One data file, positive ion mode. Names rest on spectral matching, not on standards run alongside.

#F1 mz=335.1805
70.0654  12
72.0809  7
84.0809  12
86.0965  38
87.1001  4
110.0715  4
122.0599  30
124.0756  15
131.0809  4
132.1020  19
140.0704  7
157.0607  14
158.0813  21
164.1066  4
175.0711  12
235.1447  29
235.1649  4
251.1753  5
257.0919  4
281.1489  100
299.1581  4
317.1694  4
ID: Ion formula probably C14H27N2O7+. (p = 0.72). Eluted at 0.6 min.
Peak assignments: 70.0654: C4H8N+; 72.0809: C4H10N+; 84.0809: C5H10N+; 86.0965: C5H12N+; 122.0599: C7H8NO+; 124.0756: C7H10NO+; 131.0809: C5H11N2O2+; 132.1020: C6H14NO2+; 140.0704: C7H10NO2+ (loss of C7H17NO5); 157.0607: C6H9N2O3+ (loss of C8H18O4); 158.0813: C7H12NO3+ (loss of C7H15NO4); 164.1066: C10H14NO+ (loss of C4H13NO6); 175.0711: C6H11N2O4+ (loss of C8H16O3); 235.1447: C13H19N2O2+ (loss of CH8O5); 281.1489: C14H21N2O4+ (loss of 3 H2O)

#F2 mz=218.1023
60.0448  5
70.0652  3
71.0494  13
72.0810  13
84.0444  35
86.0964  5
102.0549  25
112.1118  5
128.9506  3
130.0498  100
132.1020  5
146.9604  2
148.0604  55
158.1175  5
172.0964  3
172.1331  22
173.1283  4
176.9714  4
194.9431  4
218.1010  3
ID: Likely formula C9H15NO5 ([M+H]+, ion C9H16NO5+). Class: Carboxylic acids and derivatives. (p = 0.97). Eluted at 0.6 min.
Peak assignments: 60.0448: C2H6NO+ (loss of C7H10O4); 71.0494: C4H7O+ (loss of C5H9NO4); 72.0810: C4H10N+ (loss of C5H6O5); 84.0444: C4H6NO+ (loss of C5H10O4); 86.0964: C5H12N+ (loss of C4H4O5); 102.0549: C4H8NO2+ (loss of C5H8O3); 112.1118: C7H14N+ (loss of C2H2O5); 130.0498: C5H8NO3+ (loss of C4H8O2); 132.1020: C6H14NO2+ (loss of C3H2O3); 148.0604: C5H10NO4+ (loss of C4H6O); 218.1010: precursor
Chance of each structure for C9H15NO5 [M+H]+: 2-(butanoylamino)pentanedioic acid, CCCC(=O)NC(CCC(=O)O)C(=O)O: 43%; none of these: 57%

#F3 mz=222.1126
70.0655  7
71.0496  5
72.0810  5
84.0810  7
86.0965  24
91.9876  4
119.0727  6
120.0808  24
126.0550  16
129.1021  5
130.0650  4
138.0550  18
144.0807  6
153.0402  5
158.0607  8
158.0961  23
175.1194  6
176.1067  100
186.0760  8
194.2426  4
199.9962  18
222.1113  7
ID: Likely formula C12H15NO3 ([M+H]+, ion C12H16NO3+). (p = 0.94). Eluted at 0.6 min.
Peak assignments: 70.0655: C4H8N+ (loss of C8H8O3); 71.0496: C4H7O+ (loss of C8H9NO2); 72.0810: C4H10N+ (loss of C8H6O3); 84.0810: C5H10N+ (loss of C7H6O3); 86.0965: C5H12N+ (loss of C7H4O3); 120.0808: C8H10N+ (loss of C4H6O3); 126.0550: C6H8NO2+ (loss of C6H8O); 130.0650: C9H8N+ (loss of C3H8O3); 138.0550: C7H8NO2+ (loss of C5H8O); 144.0807: C10H10N+ (loss of C2H6O3); 158.0607: C10H8NO+ (loss of C2H8O2); 158.0961: C11H12N+ (loss of CH2O2 + H2O); 176.1067: C11H14NO+ (loss of CH2O2); 222.1113: precursor
Chance of each structure for C12H15NO3 [M+H]+: 2-(2-oxopropylamino)-3-phenylpropanoic acid, CC(=O)CNC(Cc1ccccc1)C(=O)O: 26%; 3-phenyl-2-(propanoylamino)propanoic acid, CCC(=O)NC(Cc1ccccc1)C(=O)O: 7%; 2-(1-oxopropan-2-ylamino)-3-phenylpropanoic acid, CC(C=O)NC(Cc1ccccc1)C(=O)O: 3%; none of these: 64%

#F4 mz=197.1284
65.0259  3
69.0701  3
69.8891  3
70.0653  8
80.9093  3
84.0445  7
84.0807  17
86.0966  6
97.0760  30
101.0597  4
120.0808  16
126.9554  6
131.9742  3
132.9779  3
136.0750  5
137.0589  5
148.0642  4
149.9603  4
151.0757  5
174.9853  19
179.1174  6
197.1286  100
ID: The ion is C10H17N2O2+. (p = 0.99). Eluted at 0.7 min.
Peak assignments: 65.0259: C4H3N+•; 69.0701: C5H9+ (loss of C5H8N2O2); 70.0653: C4H8N+ (loss of C6H9NO2); 84.0445: C4H6NO+ (loss of C6H11NO); 84.0807: C5H10N+ (loss of C5H7NO2); 86.0966: C5H12N+ (loss of C5H5NO2); 97.0760: C5H9N2+ (loss of C5H8O2); 101.0597: C5H9O2+ (loss of C5H8N2); 120.0808: C8H10N+ (loss of C2H7NO2); 136.0750: C8H10NO+ (loss of C2H7NO); 137.0589: C8H9O2+ (loss of C2H8N2); 151.0757: C9H11O2+ (loss of CH6N2); 179.1174: C10H15N2O+ (loss of H2O); 197.1286: precursor
Chance of each structure for C10H13NO2 [M+NH4]+: Salsolinol, CC1NCCc2cc(O)c(O)cc21: 37%; none of these: 63%

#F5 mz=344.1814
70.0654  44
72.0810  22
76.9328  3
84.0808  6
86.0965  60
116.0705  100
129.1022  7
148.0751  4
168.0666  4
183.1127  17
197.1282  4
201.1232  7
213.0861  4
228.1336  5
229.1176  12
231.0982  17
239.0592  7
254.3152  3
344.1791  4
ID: Likely formula C15H25N3O6 ([M+H]+, ion C15H26N3O6+). Class: Polypeptides. (p = 0.97). Eluted at 0.7 min.
Peak assignments: 70.0654: C4H8N+; 72.0810: C4H10N+; 84.0808: C5H10N+; 86.0965: C5H12N+; 116.0705: C5H10NO2+; 129.1022: C6H13N2O+; 183.1127: C9H15N2O2+ (loss of C6H11NO4); 201.1232: C9H17N2O3+ (loss of C6H9NO3); 213.0861: C9H13N2O4+ (loss of C6H13NO2); 228.1336: C10H18N3O3+ (loss of C5H8O3); 229.1176: C10H17N2O4+ (loss of C5H9NO2); 231.0982: C9H15N2O5+ (loss of C6H11NO); 344.1791: precursor
Chance of each structure for C15H25N3O6 [M+H]+: Ile-Asp-Pro, CCC(C)C(N)C(=O)NC(CC(=O)O)C(=O)N1CCCC1C(=O)O: 49%; Leu-Asp-Pro, CC(C)CC(N)C(=O)NC(CC(=O)O)C(=O)N1CCCC1C(=O)O: 11%; none of these: 40%

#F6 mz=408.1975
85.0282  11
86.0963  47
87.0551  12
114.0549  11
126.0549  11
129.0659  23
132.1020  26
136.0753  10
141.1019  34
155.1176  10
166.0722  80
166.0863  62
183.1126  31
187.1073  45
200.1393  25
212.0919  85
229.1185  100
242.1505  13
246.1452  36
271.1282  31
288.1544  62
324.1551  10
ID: Likely formula C16H29N3O9 ([M+H]+, ion C16H30N3O9+). (p = 0.96). Eluted at 0.7 min.
Peak assignments: 85.0282: C4H5O2+; 86.0963: C5H12N+; 87.0551: C3H7N2O+; 114.0549: C5H8NO2+; 126.0549: C6H8NO2+; 129.0659: C5H9N2O2+; 132.1020: C6H14NO2+; 136.0753: C8H10NO+; 141.1019: C7H13N2O+; 155.1176: C8H15N2O+; 166.0863: C9H12NO2+; 183.1126: C9H15N2O2+; 187.1073: C8H15N2O3+; 200.1393: C9H18N3O2+; 212.0919: C10H14NO4+ (loss of C6H16N2O5); 229.1185: C10H17N2O4+ (loss of C6H13NO5); 242.1505: C11H20N3O3+ (loss of C5H10O6); 246.1452: C10H20N3O4+ (loss of C6H10O5); 271.1282: C12H19N2O5+ (loss of C4H11NO4); 288.1544: C12H22N3O5+ (loss of C4H8O4); 324.1551: C15H22N3O5+ (loss of CH8O4)
Chance of each structure for C16H29N3O9 [M+H]+: CC(C)CC(NC(=O)C(N)CC(=O)NC1OC(CO)C(O)C(O)C1O)C(=O)O (in silico): 11%; CCC(C)C(NC(=O)C(N)CC(=O)NC1OC(CO)C(O)C(O)C1O)C(=O)O (in silico): 4%; none of these: 85%

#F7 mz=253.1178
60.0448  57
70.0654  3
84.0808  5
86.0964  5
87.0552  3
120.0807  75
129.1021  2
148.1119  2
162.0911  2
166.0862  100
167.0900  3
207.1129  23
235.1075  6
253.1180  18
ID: Neutral formula C12H16N2O4 ([M+H]+); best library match Ser-phe, SMILES c1ccc(CC(NC(=O)C(N)CO)C(=O)O)cc1. Eluted at 0.7 min.
Peak assignments: 60.0448: C2H6NO+ (loss of C10H11NO3); 70.0654: C4H8N+ (loss of C8H9NO4); 84.0808: C5H10N+ (loss of C7H7NO4); 86.0964: C5H12N+ (loss of C7H5NO4); 87.0552: C3H7N2O+ (loss of C9H10O3); 120.0807: C8H10N+ phenylalanine immonium; 129.1021: C6H13N2O+ (loss of C6H4O3); 162.0911: C10H12NO+ (loss of C2H5NO3); 166.0862: C9H12NO2+ (piece *NC(Cc1ccccc1)C(=O)O); 207.1129: C11H15N2O2+ (loss of CH2O2); 235.1075: C12H15N2O3+ (loss of H2O); 253.1180: precursor

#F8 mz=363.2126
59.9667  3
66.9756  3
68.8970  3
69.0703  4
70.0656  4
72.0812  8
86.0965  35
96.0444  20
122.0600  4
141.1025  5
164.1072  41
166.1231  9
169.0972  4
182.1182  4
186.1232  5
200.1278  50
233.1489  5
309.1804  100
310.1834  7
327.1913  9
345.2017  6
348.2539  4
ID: Likely formula C16H30N2O7 ([M+H]+, ion C16H31N2O7+). (p = 0.95). Eluted at 0.7 min.
Peak assignments: 72.0812: C4H10N+; 86.0965: C5H12N+; 96.0444: C5H6NO+; 141.1025: C7H13N2O+; 164.1072: C10H14NO+ (loss of C6H17NO6); 166.1231: C10H16NO+ (loss of C6H15NO6); 200.1278: C10H18NO3+ (loss of C6H13NO4); 233.1489: C10H21N2O4+ (loss of C6H10O3); 309.1804: C16H25N2O4+ (loss of 3 H2O); 327.1913: C16H27N2O5+ (loss of 2 H2O); 345.2017: C16H29N2O6+ (loss of H2O)

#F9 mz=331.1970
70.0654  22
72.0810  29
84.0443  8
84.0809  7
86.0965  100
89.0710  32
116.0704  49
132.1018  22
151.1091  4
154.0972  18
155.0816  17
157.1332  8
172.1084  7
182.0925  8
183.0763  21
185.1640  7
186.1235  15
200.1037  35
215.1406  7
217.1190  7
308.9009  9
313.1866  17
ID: Likely formula C14H26N4O5 ([M+H]+, ion C14H27N4O5+). (p = 0.97). Eluted at 0.7 min.
Peak assignments: 70.0654: C4H8N+; 72.0810: C4H10N+; 84.0443: C4H6NO+; 84.0809: C5H10N+; 86.0965: C5H12N+; 89.0710: C3H9N2O+; 116.0704: C5H10NO2+; 132.1018: C6H14NO2+ (loss of C8H13N3O3); 154.0972: C7H12N3O+ (loss of C7H15NO4); 155.0816: C7H11N2O2+ (loss of C7H16N2O3); 157.1332: C8H17N2O+ (loss of C6H10N2O4); 172.1084: C7H14N3O2+ (loss of C7H13NO3); 182.0925: C8H12N3O2+ (loss of C6H15NO3); 183.0763: C8H11N2O3+ (loss of C6H16N2O2); 185.1640: C10H21N2O+ (loss of C4H6N2O4); 186.1235: C8H16N3O2+ (loss of C6H11NO3); 200.1037: C8H14N3O3+ (loss of C6H13NO2); 217.1190: C9H17N2O4+ (loss of C5H10N2O); 313.1866: C14H25N4O4+ (loss of H2O)

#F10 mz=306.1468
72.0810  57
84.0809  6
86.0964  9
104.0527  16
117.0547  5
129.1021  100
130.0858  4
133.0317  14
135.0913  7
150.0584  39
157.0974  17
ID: Likely formula C12H23N3O4S ([M+H]+, ion C12H24N3O4S+). Class: Carboxylic acids and derivatives. (p = 0.98). Eluted at 0.8 min.
Peak assignments: 72.0810: C4H10N+; 84.0809: C5H10N+; 86.0964: C5H12N+; 104.0527: C4H10NS+; 117.0547: C5H9O3+ (loss of C7H15N3OS); 129.1021: C6H13N2O+ (loss of C6H11NO3S); 130.0858: C6H12NO2+ (loss of C6H12N2O2S); 133.0317: C5H9O2S+ (loss of C7H15N3O2); 135.0913: C8H11N2+ (loss of C4H13NO4S); 150.0584: C5H12NO2S+ (loss of C7H12N2O2); 157.0974: C7H13N2O2+ (loss of C5H11NO2S)
Chance of each structure for C12H23N3O4S [M+H]+: Val-Gly-Met, CSCCC(NC(=O)CNC(=O)C(N)C(C)C)C(=O)O: 23%; Gly-Val-Met, CSCCC(NC(=O)C(NC(=O)CN)C(C)C)C(=O)O: 10%; none of these: 67%

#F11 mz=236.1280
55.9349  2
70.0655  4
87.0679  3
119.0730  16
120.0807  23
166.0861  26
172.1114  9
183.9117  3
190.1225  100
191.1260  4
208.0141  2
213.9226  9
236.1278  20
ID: Likely formula C13H17NO3 ([M+H]+, ion C13H18NO3+). Class: Carboxylic acids and derivatives. (p = 0.98). Eluted at 0.8 min.
Peak assignments: 70.0655: C4H8N+ (loss of C9H10O3); 119.0730: C8H9N+•; 120.0807: C8H10N+ (loss of C5H8O3); 166.0861: C9H12NO2+ (loss of C4H6O); 172.1114: C12H14N+ (loss of CH2O2 + H2O); 190.1225: C12H16NO+ (loss of CH2O2); 236.1278: precursor
Chance of each structure for C13H17NO3 [M+H]+: 2-(2-methylpropanoylamino)-3-phenylpropanoic acid, CC(C)C(=O)NC(Cc1ccccc1)C(=O)O: 8%; CC(=O)C(C)NC(Cc1ccccc1)C(=O)O (in silico): 6%; Phe-C4:0, CCCC(=O)NC(Cc1ccccc1)C(=O)O: 5%; none of these: 81%

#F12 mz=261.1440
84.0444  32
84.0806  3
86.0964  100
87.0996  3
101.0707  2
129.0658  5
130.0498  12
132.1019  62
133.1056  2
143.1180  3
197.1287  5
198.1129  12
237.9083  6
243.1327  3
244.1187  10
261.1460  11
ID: C11H20N2O5, seen as [M+H]+. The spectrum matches gamma-Glutamylleucine, CC(C)CC(NC(=O)CCC(N)C(=O)O)C(=O)O (MSI level 2). No standard was run, so an isomer is possible. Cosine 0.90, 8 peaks. Eluted at 0.9 min.
Peak assignments: 84.0444: C4H6NO+ (loss of C7H15NO4); 86.0964: C5H12N+ (loss of C6H9NO5); 130.0498: C5H8NO3+ (loss of C6H13NO2); 132.1019: C6H14NO2+ (loss of C5H7NO3); 198.1129: C10H16NO3+ (loss of CH5NO2); 244.1187: C11H18NO5+ (loss of NH3); 261.1460: precursor

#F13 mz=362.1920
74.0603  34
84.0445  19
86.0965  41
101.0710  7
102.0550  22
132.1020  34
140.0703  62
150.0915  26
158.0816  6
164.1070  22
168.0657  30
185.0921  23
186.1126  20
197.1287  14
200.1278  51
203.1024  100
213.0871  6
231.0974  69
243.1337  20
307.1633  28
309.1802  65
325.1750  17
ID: Likely formula C15H27N3O7 ([M+H]+, ion C15H28N3O7+). (p = 0.98). Eluted at 1.0 min.
Peak assignments: 74.0603: C3H8NO+; 84.0445: C4H6NO+; 86.0965: C5H12N+; 101.0710: C4H9N2O+; 102.0550: C4H8NO2+; 132.1020: C6H14NO2+; 140.0703: C7H10NO2+; 150.0915: C9H12NO+; 158.0816: C7H12NO3+; 164.1070: C10H14NO+ (loss of C5H14N2O6); 168.0657: C8H10NO3+ (loss of C7H18N2O4); 185.0921: C8H13N2O3+ (loss of C7H15NO4); 186.1126: C9H16NO3+ (loss of C6H12N2O4); 197.1287: C10H17N2O2+ (loss of C5H11NO5); 200.1278: C10H18NO3+ (loss of C5H10N2O4); 203.1024: C8H15N2O4+ (loss of C7H13NO3); 213.0871: C9H13N2O4+ (loss of C6H15NO3); 231.0974: C9H15N2O5+ (loss of C6H13NO2); 243.1337: C11H19N2O4+ (loss of C4H9NO3)
Chance of each structure for C15H27N3O7 [M+H]+: Thr-Glu-Leu, CC(C)CC(NC(=O)C(CCC(=O)O)NC(=O)C(N)C(C)O)C(=O)O: 6%; Thr-Glu-Ile, CCC(C)C(NC(=O)C(CCC(=O)O)NC(=O)C(N)C(C)O)C(=O)O: 5%; none of these: 89%

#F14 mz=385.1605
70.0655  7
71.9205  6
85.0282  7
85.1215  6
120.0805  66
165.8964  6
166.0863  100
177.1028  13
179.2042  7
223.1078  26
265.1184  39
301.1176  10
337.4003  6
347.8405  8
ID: Likely formula C17H24N2O8 ([M+H]+, ion C17H25N2O8+). Class: Carboxylic acids and derivatives. (p = 0.96). Eluted at 1.1 min.
Peak assignments: 70.0655: C4H8N+; 85.0282: C4H5O2+; 120.0805: C8H10N+; 166.0863: C9H12NO2+; 177.1028: C10H13N2O+; 223.1078: C11H15N2O3+ (loss of C6H10O5); 265.1184: C13H17N2O4+ (loss of C4H8O4); 301.1176: C16H17N2O4+ (loss of CH8O4)
Chance of each structure for C17H24N2O8 [M+H]+: O=C(CNC1OC(CO)C(O)C(O)C1O)NC(Cc1ccccc1)C(=O)O (in silico): 17%; none of these: 83%

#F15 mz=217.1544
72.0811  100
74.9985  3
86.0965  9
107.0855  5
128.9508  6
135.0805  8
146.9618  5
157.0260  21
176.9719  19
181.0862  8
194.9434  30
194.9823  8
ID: Likely formula C10H20N2O3 ([M+H]+, ion C10H21N2O3+). Class: Carboxylic acids and derivatives. (p = 0.97). Eluted at 1.1 min.
Peak assignments: 72.0811: C4H10N+ (loss of C6H11NO3); 86.0965: C5H12N+ (loss of C5H9NO3); 107.0855: C8H11+ (loss of C2H10N2O3); 135.0805: C9H11O+ (loss of CH10N2O2)
Chance of each structure for C10H20N2O3 [M+H]+: Valylvaline, CC(C)C(N)C(=O)NC(C(=O)O)C(C)C: 13%; none of these: 87%

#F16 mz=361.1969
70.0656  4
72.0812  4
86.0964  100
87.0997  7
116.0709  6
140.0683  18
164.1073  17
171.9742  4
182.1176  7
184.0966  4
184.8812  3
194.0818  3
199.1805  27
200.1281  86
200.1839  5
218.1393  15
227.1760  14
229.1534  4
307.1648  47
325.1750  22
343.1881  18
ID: Likely formula C16H28N2O7 ([M+H]+, ion C16H29N2O7+). Class: Carboxylic acids and derivatives. (p = 0.87). Eluted at 1.2 min.
Peak assignments: 70.0656: C4H8N+; 86.0964: C5H12N+; 116.0709: C5H10NO2+; 164.1073: C10H14NO+ (loss of C6H15NO6); 182.1176: C10H16NO2+ (loss of C6H13NO5); 184.0966: C9H14NO3+ (loss of C7H15NO4); 199.1805: C11H23N2O+ (loss of C5H6O6); 200.1281: C10H18NO3+ (loss of C6H11NO4); 218.1393: C10H20NO4+ (loss of C6H9NO3); 227.1760: C12H23N2O2+ (loss of C4H6O5); 307.1648: C16H23N2O4+ (loss of 3 H2O); 325.1750: C16H25N2O5+ (loss of 2 H2O)

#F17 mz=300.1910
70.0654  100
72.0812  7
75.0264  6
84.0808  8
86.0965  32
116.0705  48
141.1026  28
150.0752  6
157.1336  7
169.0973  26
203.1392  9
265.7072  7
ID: Likely formula C14H25N3O4 ([M+H]+, ion C14H26N3O4+). Class: Carboxylic acids and derivatives. (p = 0.98). Eluted at 1.3 min.
Peak assignments: 70.0654: C4H8N+; 72.0812: C4H10N+; 84.0808: C5H10N+; 86.0965: C5H12N+; 116.0705: C5H10NO2+ (loss of C9H16N2O2); 141.1026: C7H13N2O+ (loss of C7H13NO3); 150.0752: C5H12NO4+ (loss of C9H14N2); 157.1336: C8H17N2O+ (loss of C6H9NO3); 169.0973: C8H13N2O2+ (loss of C6H13NO2); 203.1392: C9H19N2O3+ (loss of C5H7NO)
Chance of each structure for C14H25N3O4 [M+H]+: Ala-Ile-Pro, CCC(C)C(NC(=O)C(C)N)C(=O)N1CCCC1C(=O)O: 21%; Ala-Leu-Pro, CC(C)CC(NC(=O)C(C)N)C(=O)N1CCCC1C(=O)O: 7%; none of these: 72%

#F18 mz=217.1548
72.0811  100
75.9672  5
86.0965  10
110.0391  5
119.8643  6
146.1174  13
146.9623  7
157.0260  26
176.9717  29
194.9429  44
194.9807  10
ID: Likely formula C10H20N2O3 ([M+H]+, ion C10H21N2O3+). Class: Carboxylic acids and derivatives. (p = 0.97). Eluted at 1.7 min.
Peak assignments: 72.0811: C4H10N+ (loss of C6H11NO3); 86.0965: C5H12N+ (loss of C5H9NO3); 146.1174: C7H16NO2+ (loss of C3H5NO)
Chance of each structure for C10H20N2O3 [M+H]+: Valylvaline, CC(C)C(N)C(=O)NC(C(=O)O)C(C)C: 13%; none of these: 87%

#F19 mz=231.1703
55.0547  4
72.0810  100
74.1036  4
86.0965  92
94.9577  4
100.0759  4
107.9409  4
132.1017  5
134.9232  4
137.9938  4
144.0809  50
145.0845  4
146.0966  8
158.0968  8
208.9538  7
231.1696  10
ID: Likely formula C11H22N2O3 ([M+H]+, ion C11H23N2O3+). (p = 0.93). Eluted at 1.7 min.
Peak assignments: 55.0547: C4H7+ (loss of C7H16N2O3); 72.0810: C4H10N+ (loss of C7H13NO3); 86.0965: C5H12N+ (loss of C6H11NO3); 132.1017: C6H14NO2+ (loss of C5H9NO); 146.0966: C10H12N+ (loss of CH11NO3); 231.1696: precursor
Chance of each structure for C11H22N2O3 [M+H]+: Valylleucine, CC(C)CC(NC(=O)C(N)C(C)C)C(=O)O: 8%; ValylIsoleucine, CCC(C)C(NC(=O)C(N)C(C)C)C(=O)O: 5%; none of these: 87%

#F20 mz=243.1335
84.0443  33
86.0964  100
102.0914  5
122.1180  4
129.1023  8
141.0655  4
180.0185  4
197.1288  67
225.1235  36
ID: Likely formula C11H18N2O4 ([M+H]+, ion C11H19N2O4+). Class: Carboxylic acids and derivatives. (p = 0.82). Eluted at 1.7 min.
Peak assignments: 84.0443: C4H6NO+ (loss of C7H13NO3); 86.0964: C5H12N+ (loss of C6H7NO4); 102.0914: C5H12NO+ (loss of C6H7NO3); 129.1023: C6H13N2O+ (loss of C5H6O3); 141.0655: C6H9N2O2+ (loss of C5H10O2); 197.1288: C10H17N2O2+ (loss of CH2O2); 225.1235: C11H17N2O3+ (loss of H2O)
Chance of each structure for C11H18N2O4 [M+H]+: 3-(5-butan-2-yl-3,6-dioxopiperazin-2-yl)propanoic acid, CCC(C)C1NC(=O)C(CCC(=O)O)NC1=O: 7%; PyroglutamylIsoleucine, CCC(C)C(NC(=O)C1CCC(=O)N1)C(=O)O: 6%; Pyroglutamylleucine, CC(C)CC(NC(=O)C1CCC(=O)N1)C(=O)O: 5%; none of these: 82%

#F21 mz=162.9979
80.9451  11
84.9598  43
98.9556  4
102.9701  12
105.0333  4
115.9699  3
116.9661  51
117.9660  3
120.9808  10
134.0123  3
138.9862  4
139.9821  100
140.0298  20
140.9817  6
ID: Unknown. Eluted at 1.7 min.

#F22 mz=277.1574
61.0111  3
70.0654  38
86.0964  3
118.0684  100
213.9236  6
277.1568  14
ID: Likely formula C12H24N2O3S ([M+H]+, ion C12H25N2O3S+). Class: Carboxylic acids and derivatives. (p = 1.00). Eluted at 1.9 min.
Peak assignments: 70.0654: C4H8N+; 118.0684: C5H12NS+ (loss of C7H13NO3); 277.1568: precursor

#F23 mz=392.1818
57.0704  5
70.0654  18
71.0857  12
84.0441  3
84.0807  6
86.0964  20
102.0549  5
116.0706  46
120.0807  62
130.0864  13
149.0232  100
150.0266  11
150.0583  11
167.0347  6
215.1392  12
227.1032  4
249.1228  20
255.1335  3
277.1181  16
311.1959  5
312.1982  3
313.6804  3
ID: The ion is C19H26N3O6+. Another ion of the same compound would help confirm this. (p = 0.91). Eluted at 2.0 min.
Peak assignments: 57.0704: C4H9+; 70.0654: C4H8N+; 71.0857: C5H11+; 84.0807: C5H10N+; 86.0964: C5H12N+; 102.0549: C4H8NO2+; 116.0706: C5H10NO2+; 120.0807: C8H10N+; 130.0864: C6H12NO2+; 149.0232: C8H5O3+; 167.0347: C8H7O4+; 215.1392: C10H19N2O3+ (loss of C9H7NO3); 249.1228: C13H17N2O3+ (loss of C6H9NO3); 277.1181: C14H17N2O4+ (loss of C5H9NO2)

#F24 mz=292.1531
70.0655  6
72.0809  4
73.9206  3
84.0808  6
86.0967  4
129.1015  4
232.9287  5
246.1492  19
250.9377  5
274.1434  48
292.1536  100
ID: Ion formula probably C16H22NO4+. (p = 0.88). Eluted at 2.0 min.
Peak assignments: 70.0655: C4H8N+; 72.0809: C4H10N+; 84.0808: C5H10N+; 86.0967: C5H12N+; 246.1492: C15H20NO2+ (loss of CH2O2); 274.1434: C16H20NO3+ (loss of H2O); 292.1536: precursor

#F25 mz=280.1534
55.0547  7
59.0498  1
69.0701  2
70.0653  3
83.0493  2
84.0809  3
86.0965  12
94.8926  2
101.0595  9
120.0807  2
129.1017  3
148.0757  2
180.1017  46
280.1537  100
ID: The ion is C15H22NO4+. (p = 0.99). Eluted at 2.2 min.
Peak assignments: 55.0547: C4H7+; 70.0653: C4H8N+; 83.0493: C5H7O+ (loss of C10H15NO3); 84.0809: C5H10N+ (loss of C10H12O4); 86.0965: C5H12N+ (loss of C10H10O4); 101.0595: C5H9O2+ (loss of C10H13NO2); 120.0807: C8H10N+ (loss of C7H12O4); 148.0757: C9H10NO+ (loss of C6H12O3); 180.1017: C10H14NO2+ (loss of C5H8O2); 280.1537: precursor

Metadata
Species: Rattus norvegicus
MS platform: maXis
Run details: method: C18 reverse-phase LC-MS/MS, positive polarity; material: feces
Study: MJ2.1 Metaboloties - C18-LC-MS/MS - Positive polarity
